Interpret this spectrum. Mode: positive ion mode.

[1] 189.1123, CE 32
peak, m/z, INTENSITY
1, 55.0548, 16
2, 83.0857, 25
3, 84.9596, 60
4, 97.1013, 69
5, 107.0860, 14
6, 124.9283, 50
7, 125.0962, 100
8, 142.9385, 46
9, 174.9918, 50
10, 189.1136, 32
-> Likely formula C9H16O4 ([M+H]+, ion C9H17O4+). Likely class: Fatty Acyls. Confidence 0.99. Retention 9.1 min.
Structure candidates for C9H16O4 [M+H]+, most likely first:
  Azelaic acid, O=C(O)CCCCCCCC(=O)O, p=0.44
  none of these, p=0.56
Peak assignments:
  189.1136 = precursor
  125.0962 = C8H13O+ loss of CH2O2 + H2O
  107.0860 = C8H11+ loss of CH6O4
  97.1013 = C7H13+ loss of C2H4O4
  83.0857 = C6H11+
  55.0548 = C4H7+

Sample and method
Source: Homo sapiens
Acquired on: Thermo Q Exactive HF-X Orbitrap
Run type: standard
Material: NIST SRM 1950 blood plasma
This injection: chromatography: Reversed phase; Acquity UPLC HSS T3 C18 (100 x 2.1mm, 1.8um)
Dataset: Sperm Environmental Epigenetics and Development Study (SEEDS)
